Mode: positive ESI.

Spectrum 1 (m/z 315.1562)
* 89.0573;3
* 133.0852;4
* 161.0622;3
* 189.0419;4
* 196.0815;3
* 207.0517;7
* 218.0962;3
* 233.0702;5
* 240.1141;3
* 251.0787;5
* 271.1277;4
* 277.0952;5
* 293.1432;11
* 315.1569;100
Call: No annotation. tR 2.9 min.

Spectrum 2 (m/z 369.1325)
* 136.0519;9
* 145.0270;35
* 146.0320;9
* 149.0609;9
* 151.0755;9 <C9H11O2+>
* 161.0569;22
* 175.0755;9 <C11H11O2+>
* 177.0521;100
* 219.0616;18
* 225.0940;8
* 245.0792;13 <C14H13O4+>
* 253.0822;19
* 285.1127;60 <C17H17O4+>
* 369.1315;64 <precursor>
Call: Neutral formula C21H20O6 ([M+H]+); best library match curcumin, SMILES COc1cc(C=CC(=O)CC(=O)C=Cc2ccc(O)c(OC)c2)ccc1O. Could also be COc1cc(C=CC(=O)C=C(O)C=Cc2ccc(O)c(OC)c2)ccc1O. tR 5.0 min.

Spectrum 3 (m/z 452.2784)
* 109.0996;7
* 171.1345;14
* 280.2614;8 <C18H34NO+>
* 311.2566;100 <C19H35O3+>
* 312.2614;17
* 391.2216;10 <C19H36O6P+>
* 393.2201;6
* 405.1629;15
* 406.1767;6
* 422.1242;6
* 428.1768;6
* 430.1953;5
* 434.2680;21 <C21H41NO6P+>
* 452.2752;29 <precursor>
Call: LPE 16:1, C21H42NO7P, [M+H]+; lysophosphatidylethanolamine by its class-specific fragments. Double-bond position and branching are not determined. tR 5.4 min.

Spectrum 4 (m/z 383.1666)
* 79.0537;2 <C6H7+>
* 93.0678;3
* 121.1006;9 <C9H13+>
* 122.1019;1
* 139.1150;1
* 193.0981;1
* 263.1280;3 <C15H19O4+>
* 302.1696;1
* 321.1665;2 <C16H26NaO5+>
* 323.1447;18 <C15H24NaO6+>
* 324.1503;2
* 346.1835;1
* 381.1837;17
* 383.1675;100 <precursor>
Call: C17H28NaO8+; most likely C17H28O8 as [M+Na]+. No structure assigned. tR 4.6 min.
Chance of each structure for C17H28O8 [M+Na]+: 4,6,8-triacetyloxynonan-2-yl acetate, CC(=O)OC(C)CC(CC(CC(C)OC(C)=O)OC(C)=O)OC(C)=O: 30%; [5-acetyloxy-3,3-bis(2-acetyloxyethyl)pentyl] acetate, CC(=O)OCCC(CCOC(C)=O)(CCOC(C)=O)CCOC(C)=O: 20%; [(2R,3R,4R,5S)-3,4,5-triacetyloxynonan-2-yl] acetate, CCCCC(OC(C)=O)C(OC(C)=O)C(OC(C)=O)C(C)OC(C)=O: 7%; [(2S,3S,4R)-2,3,4-triacetyloxynonyl] acetate, CCCCCC(OC(C)=O)C(OC(C)=O)C(COC(C)=O)OC(C)=O: 4%; something else: 39%

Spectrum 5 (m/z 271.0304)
* 92.0477;15
* 108.0427;14 <C4H4N4+•>
* 156.0097;100 <C4H4N4OS+•>
* 157.0128;9
* 271.0301;55 <precursor>
Call: [M+H]+, C9H10N4O2S2, Cc1nnc(NS(=O)(=O)c2ccc(N)cc2)s1, sulfamethizole [level 2]. tR 2.5 min.

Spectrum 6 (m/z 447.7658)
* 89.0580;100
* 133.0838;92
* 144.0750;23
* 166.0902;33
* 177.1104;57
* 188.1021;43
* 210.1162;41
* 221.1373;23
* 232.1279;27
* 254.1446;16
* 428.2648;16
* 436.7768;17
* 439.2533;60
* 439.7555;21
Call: Unassigned. tR 3.3 min.

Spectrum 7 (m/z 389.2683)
* 145.1001;6 <C11H13+>
* 147.1154;15
* 199.1476;5 <C15H19+>
* 211.1467;4
* 213.1641;5 <C16H21+>
* 307.2425;7 <C23H31+>
* 325.2516;43 <C23H33O+>
* 326.2557;9
* 335.2352;7 <C24H31O+>
* 353.2462;15 <C24H33O2+>
* 354.2503;3
* 371.2570;100 <C24H35O3+>
* 372.2608;21
* 389.2679;9 <precursor>
Call: The ion is C24H37O4+. Class: Steroids and steroid derivatives. tR 5.1 min.

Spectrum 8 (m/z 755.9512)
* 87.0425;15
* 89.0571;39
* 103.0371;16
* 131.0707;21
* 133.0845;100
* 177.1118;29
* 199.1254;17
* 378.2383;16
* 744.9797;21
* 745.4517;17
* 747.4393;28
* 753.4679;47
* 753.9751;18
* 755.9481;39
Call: No annotation. tR 3.8 min.

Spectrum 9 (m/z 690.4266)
* 89.0575;17
* 133.0842;11
* 177.1125;7 <C8H17O4+>
* 215.1272;80 <C11H19O4+>
* 216.1341;11
* 241.1449;7
* 259.1508;13
* 303.1819;19 <C18H25NO3+•>
* 347.2025;6
* 655.3887;14 <C31H59O14+>
* 656.3961;7
* 673.4013;15 <C31H61O15+>
* 674.4088;6
* 690.4249;100 <precursor>
Call: The ion is C31H64NO15+. tR 4.0 min.

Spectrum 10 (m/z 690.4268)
* 89.0584;12
* 133.0848;17
* 177.1123;10 <C8H17O4+>
* 197.1157;11 <C11H17O3+>
* 215.1266;100 <C11H19O4+>
* 216.1323;10
* 259.1548;26 <C13H23O5+>
* 303.1797;24 <C15H27O6+>
* 347.1988;5 <C24H27O2+>
* 392.2318;5
* 435.2592;5
* 655.3831;8
* 673.3977;14 <C31H61O15+>
* 690.4278;90 <precursor>
Call: C31H64NO15+; most likely C31H60O15 as [M+NH4]+. No structure assigned. tR 3.9 min.
Chance of each structure for C31H60O15 [M+NH4]+: O=C(O)CCCCCCCC(=O)OCCOCCOCCOCCOCCOCCOCCOCCOCCOCCOCCO (in silico): 19%; something else: 81%

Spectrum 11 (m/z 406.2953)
* 145.1011;9 <C11H13+>
* 149.1316;35 <C11H17+>
* 209.1546;18
* 269.1781;16
* 325.2512;53 <C23H33O+>
* 329.1991;20
* 335.2376;11 <C24H31O+>
* 353.2493;14
* 354.2495;10
* 371.2580;100 <C24H35O3+>
* 372.2621;22
* 389.2675;64 <C24H37O4+>
* 390.2728;10
* 406.2921;12 <precursor>
Call: C24H40NO4+; most likely C24H36O4 as [M+NH4]+. No structure assigned. Class: Steroids and steroid derivatives. tR 5.1 min.
Chance of each structure for C24H36O4 [M+NH4]+: 3,12-Diketocholanic acid, CC(CCC(=O)O)C1CCC2C3CCC4CC(=O)CCC4(C)C3CC(=O)C12C: 40%; 3,7-Diketocholanic acid, CC(CCC(=O)O)C1CCC2C3C(=O)CC4CC(=O)CCC4(C)C3CCC12C: 3%; something else: 57%

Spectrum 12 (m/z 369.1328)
* 145.0260;41
* 149.0599;7 <C9H9O2+>
* 151.0382;8 <C8H7O3+>
* 151.0740;12
* 161.0596;17 <C10H9O2+>
* 175.0732;7
* 177.0531;100
* 178.0565;11
* 210.0674;6
* 219.0670;12
* 245.0798;10 <C14H13O4+>
* 253.0840;10 <C16H13O3+>
* 285.1118;56 <C17H17O4+>
* 369.1320;71 <precursor>
Call: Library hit: curcumin; C21H20O6; [M+H]+; COc1cc(C=CC(=O)CC(=O)C=Cc2ccc(O)c(OC)c2)ccc1O. The isomer COc1cc(C=CC(=O)C=C(O)C=Cc2ccc(O)c(OC)c2)ccc1O fits about as well. tR 5.1 min.

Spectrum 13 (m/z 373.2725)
* 81.0682;11
* 145.0986;12
* 147.1168;11 <C11H15+>
* 161.1307;14
* 213.1618;15
* 255.1737;11 <C18H23O+>
* 259.1675;10 <C17H23O2+>
* 267.2187;10
* 337.2513;32 <C24H33O+>
* 355.2615;100 <C24H35O2+>
* 356.2702;14 <C24H36O2+•>
* 357.2719;21
* 371.1614;12
* 373.2720;51 <precursor>
Call: The ion is C24H37O3+. tR 5.4 min.

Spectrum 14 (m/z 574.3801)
* 89.0577;9
* 133.0867;16
* 143.1054;100 <C8H15O2+>
* 144.1112;8
* 146.0941;6
* 221.1346;6
* 275.1859;5 <C14H27O5+>
* 351.1820;4
* 511.2123;6
* 557.3511;13 <C26H53O12+>
* 561.0077;4
* 571.2809;5
* 572.2298;5
* 574.3796;41 <precursor>
Call: The ion is C26H56NO12+. tR 4.3 min.

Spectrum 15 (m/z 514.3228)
* 89.0576;16
* 133.0854;24
* 177.1126;14 <C8H17O4+>
* 210.1155;11
* 215.1269;100 <C11H19O4+>
* 216.1266;12
* 259.1499;10
* 303.1797;8
* 347.2035;9
* 479.2868;32 <C23H43O10+>
* 497.2948;33 <C23H45O11+>
* 511.2790;9
* 511.6090;9
* 514.3220;36 <precursor>
Call: C23H48NO11+; most likely C23H44O11 as [M+NH4]+. No structure assigned. tR 3.8 min.
Chance of each structure for C23H44O11 [M+NH4]+: O=C(O)CCCCCCCC(=O)OCCOCCOCCOCCOCCOCCOCCO (in silico): 20%; something else: 80%

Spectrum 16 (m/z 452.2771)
* 149.1369;8
* 155.0082;7
* 171.1352;26
* 216.0546;7
* 311.2563;100 <C19H35O3+>
* 312.2634;20
* 387.1488;10
* 405.1583;10
* 427.1483;7
* 434.2635;15 <C21H41NO6P+>
* 435.2700;11
* 437.1843;8
* 439.1662;7
* 452.2762;57 <precursor>
Call: LPE 16:1, C21H42NO7P, [M+H]+; lysophosphatidylethanolamine by its class-specific fragments. tR 5.4 min.

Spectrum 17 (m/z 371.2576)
* 119.0829;13
* 145.0283;16 <C9H5O2+>
* 145.1009;30 <C11H13+>
* 147.1158;47 <C11H15+>
* 161.1291;17
* 177.0547;56 <C10H9O3+>
* 199.1458;16
* 213.1624;15 <C16H21+>
* 307.2418;25 <C23H31+>
* 325.2521;100 <C23H33O+>
* 326.2536;18
* 353.2473;30 <C24H33O2+>
* 369.1371;20
* 371.2565;96 <precursor>
Call: The ion is C24H35O3+. May be an in-source fragment. tR 5.1 min.

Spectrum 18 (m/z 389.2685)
* 145.1007;15 <C11H13+>
* 147.1149;19
* 199.1491;11
* 213.1628;9 <C16H21+>
* 307.2427;8 <C23H31+>
* 309.2570;20 <C23H33+>
* 325.2515;39 <C23H33O+>
* 326.2542;8
* 353.2484;19 <C24H33O2+>
* 355.2636;27
* 371.2570;100 <C24H35O3+>
* 372.2620;20
* 373.2737;29
* 389.2674;9 <precursor>
Call: The ion is C24H37O4+. Class: Steroids and steroid derivatives. May be an in-source fragment. tR 5.1 min.

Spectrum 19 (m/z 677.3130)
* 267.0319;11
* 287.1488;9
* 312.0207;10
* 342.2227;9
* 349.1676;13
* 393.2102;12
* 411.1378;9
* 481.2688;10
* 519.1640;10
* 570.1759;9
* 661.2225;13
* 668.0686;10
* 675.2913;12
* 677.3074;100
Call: No confident match or formula. tR 2.6 min.

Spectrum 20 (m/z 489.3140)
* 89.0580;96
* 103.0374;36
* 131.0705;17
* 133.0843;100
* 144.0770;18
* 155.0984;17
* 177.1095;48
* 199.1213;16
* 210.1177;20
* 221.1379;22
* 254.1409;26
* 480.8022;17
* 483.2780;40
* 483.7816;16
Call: No annotation. tR 3.4 min.

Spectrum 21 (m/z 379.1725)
* 79.0522;8
* 93.0691;15 <C7H9+>
* 121.1007;64 <C9H13+>
* 122.1048;14
* 131.0709;8 <C6H11O3+>
* 177.1261;44 <C12H17O+>
* 227.1998;10 <C14H27O2+>
* 237.1474;25 <C14H21O3+>
* 241.1423;19 <C13H21O4+>
* 301.1627;39
* 302.1662;21
* 319.1470;40
* 320.1570;10 <C16H25NaO5+•>
* 379.1724;100 <precursor>
Call: C18H28NaO7+; most likely C18H28O7 as [M+Na]+. No structure assigned. tR 4.6 min.

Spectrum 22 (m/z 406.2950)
* 121.1000;15 <C9H13+>
* 133.0980;9
* 147.1161;23 <C11H15+>
* 149.1313;28 <C11H17+>
* 209.1511;10
* 269.1742;14 <C15H25O4+>
* 325.2521;39 <C23H33O+>
* 329.2000;14
* 353.2462;19 <C24H33O2+>
* 371.2573;100 <C24H35O3+>
* 372.2616;17
* 389.2689;59 <C24H37O4+>
* 390.2727;10
* 406.2962;14 <precursor>
Call: The ion is C24H40NO4+. tR 5.1 min.

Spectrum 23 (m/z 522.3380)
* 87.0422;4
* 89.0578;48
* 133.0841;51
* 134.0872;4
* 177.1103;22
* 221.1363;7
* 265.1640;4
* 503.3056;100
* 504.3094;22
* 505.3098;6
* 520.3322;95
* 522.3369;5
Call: No annotation. tR 2.8 min.

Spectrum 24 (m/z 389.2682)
* 145.0995;6
* 147.1158;14 <C11H15+>
* 199.1465;5
* 211.1487;4
* 213.1620;6
* 307.2439;6
* 325.2520;39 <C23H33O+>
* 326.2545;9
* 335.2371;7 <C24H31O+>
* 353.2461;20 <C24H33O2+>
* 371.2565;100 <C24H35O3+>
* 372.2606;23
* 373.2674;7
* 389.2687;8 <precursor>
Call: The ion is C24H37O4+. tR 5.1 min.

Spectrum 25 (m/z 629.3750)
* 89.0574;22
* 133.0849;22
* 197.1173;14 <C11H17O3+>
* 215.1270;100 <C11H19O4+>
* 216.1293;12
* 259.1541;6 <C13H23O5+>
* 303.1777;18
* 347.2050;12 <C17H31O7+>
* 435.2519;8
* 507.1902;6
* 611.3635;12 <C29H55O13+>
* 612.3531;7
* 612.3845;9
* 629.3728;11 <precursor>
Call: C29H57O14+; most likely C29H56O14 as [M+H]+. No structure assigned. tR 3.9 min.
Chance of each structure for C29H56O14 [M+H]+: O=C(O)CCCCCCCC(=O)OCCOCCOCCOCCOCCOCCOCCOCCOCCOCCO (in silico): 20%; something else: 80%

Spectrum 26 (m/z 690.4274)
* 89.0572;12
* 133.0832;8
* 177.1100;6
* 197.1172;5 <C11H17O3+>
* 215.1269;100 <C11H19O4+>
* 216.1300;10
* 259.1530;10 <C13H23O5+>
* 260.1546;4
* 303.1823;10 <C18H25NO3+•>
* 655.3904;7 <C31H59O14+>
* 656.3939;5
* 673.4027;11 <C31H61O15+>
* 688.8881;5
* 690.4257;96 <precursor>
Call: C31H64NO15+; most likely C31H60O15 as [M+NH4]+. No structure assigned. tR 4.0 min.
Chance of each structure for C31H60O15 [M+NH4]+: O=C(O)CCCCCCCC(=O)OCCOCCOCCOCCOCCOCCOCCOCCOCCOCCOCCO (in silico): 19%; something else: 81%

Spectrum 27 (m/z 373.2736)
* 119.0803;8
* 133.0962;17
* 149.0540;16
* 213.1615;12
* 253.1945;14 <C19H25+>
* 277.1895;10
* 319.2438;7
* 337.2513;33 <C24H33O+>
* 338.2502;19
* 355.2625;100 <C24H35O2+>
* 356.2643;16
* 357.2798;12
* 371.1623;25
* 373.2705;35 <precursor>
Call: The ion is C24H37O3+. Class: Steroids and steroid derivatives. tR 5.4 min.

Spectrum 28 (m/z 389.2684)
* 145.0999;7 <C11H13+>
* 147.1156;13 <C11H15+>
* 159.1166;4
* 199.1466;5 <C15H19+>
* 213.1620;4
* 307.2408;5 <C23H31+>
* 325.2520;39 <C23H33O+>
* 326.2544;9
* 335.2346;5 <C24H31O+>
* 353.2467;17 <C24H33O2+>
* 354.2513;4
* 371.2573;100 <C24H35O3+>
* 372.2607;22
* 389.2676;10 <precursor>
Call: The ion is C24H37O4+. tR 5.1 min.

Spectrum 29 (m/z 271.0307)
* 92.0475;12
* 108.0430;14 <C4H4N4+•>
* 116.0273;3 <C3H6N3S+>
* 156.0098;100 <C4H4N4OS+•>
* 157.0126;7
* 271.0305;52 <precursor>
Call: [M+H]+, C9H10N4O2S2, Cc1nnc(NS(=O)(=O)c2ccc(N)cc2)s1, sulfamethizole [level 2]. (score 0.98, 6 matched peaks). tR 2.5 min.

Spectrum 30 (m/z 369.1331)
* 145.0272;42 <C9H5O2+>
* 149.0608;7
* 151.0747;8 <C9H11O2+>
* 161.0584;16 <C10H9O2+>
* 177.0537;100 <C10H9O3+>
* 178.0566;10
* 219.0649;8 <C12H11O4+>
* 225.0865;8
* 245.0810;13 <C14H13O4+>
* 253.0843;8 <C16H13O3+>
* 285.1099;41 <C17H17O4+>
* 286.1122;8
* 325.2557;7
* 369.1355;54 <precursor>
Call: C21H20O6, [M+H]+: curcumin or an isomer (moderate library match). COc1cc(C=CC(=O)CC(=O)C=Cc2ccc(O)c(OC)c2)ccc1O The isomer COc1cc(C=CC(=O)C=C(O)C=Cc2ccc(O)c(OC)c2)ccc1O fits about as well. tR 5.1 min.

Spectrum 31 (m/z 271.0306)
* 92.0485;10 <C6H6N+>
* 108.0424;16 <C4H4N4+•>
* 116.0261;5
* 156.0097;100 <C4H4N4OS+•>
* 157.0131;8
* 269.1740;6
* 271.0301;52 <precursor>
Call: [M+H]+, C9H10N4O2S2, Cc1nnc(NS(=O)(=O)c2ccc(N)cc2)s1, sulfamethizole [level 2]. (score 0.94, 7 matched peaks). tR 2.5 min.

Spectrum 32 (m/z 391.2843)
* 147.1150;21
* 161.1310;20
* 199.1460;15
* 215.1777;20 <C16H23+>
* 309.2577;18 <C23H33+>
* 319.2373;12
* 327.2661;47 <C23H35O+>
* 337.2503;27 <C24H33O+>
* 355.2626;100 <C24H35O2+>
* 356.2632;18
* 373.2741;84 <C24H37O3+>
* 374.2790;30
* 389.2404;30
* 391.2868;33 <precursor>
Call: [M+H]+ of C24H38O4. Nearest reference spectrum 12-Ketolithocholic acid, CC(CCC(=O)O)C1CCC2C3CCC4CC(O)CCC4(C)C3CC(=O)C12C; the fit is partial, so an isomer is as likely. tR 4.9 min.

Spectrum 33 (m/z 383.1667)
* 79.0495;2
* 91.0538;2 <C7H7+>
* 93.0677;3
* 105.0477;2
* 121.0993;8
* 174.8217;2
* 263.1260;2
* 313.0505;2
* 317.2269;2
* 321.1668;6 <C16H26NaO5+>
* 323.1454;19 <C15H24NaO6+>
* 324.1433;5
* 381.1833;15
* 383.1660;100 <precursor>
Call: C17H28NaO8+; most likely C17H28O8 as [M+Na]+. No structure assigned. tR 4.6 min.
Chance of each structure for C17H28O8 [M+Na]+: 4,6,8-triacetyloxynonan-2-yl acetate, CC(=O)OC(C)CC(CC(CC(C)OC(C)=O)OC(C)=O)OC(C)=O: 30%; [5-acetyloxy-3,3-bis(2-acetyloxyethyl)pentyl] acetate, CC(=O)OCCC(CCOC(C)=O)(CCOC(C)=O)CCOC(C)=O: 20%; [(2R,3R,4R,5S)-3,4,5-triacetyloxynonan-2-yl] acetate, CCCCC(OC(C)=O)C(OC(C)=O)C(OC(C)=O)C(C)OC(C)=O: 7%; [(2S,3S,4R)-2,3,4-triacetyloxynonyl] acetate, CCCCCC(OC(C)=O)C(OC(C)=O)C(COC(C)=O)OC(C)=O: 4%; something else: 39%

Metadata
Sample origin: Homo sapiens
MS platform: maXis impact HD
Method: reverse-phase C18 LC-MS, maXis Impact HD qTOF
Material: stool (fecal swab)
Extract: 90% ethanol-water
Title: American Gut Phase 1 - Metabolomics
Keywords: human, stool, fecal, metabolome
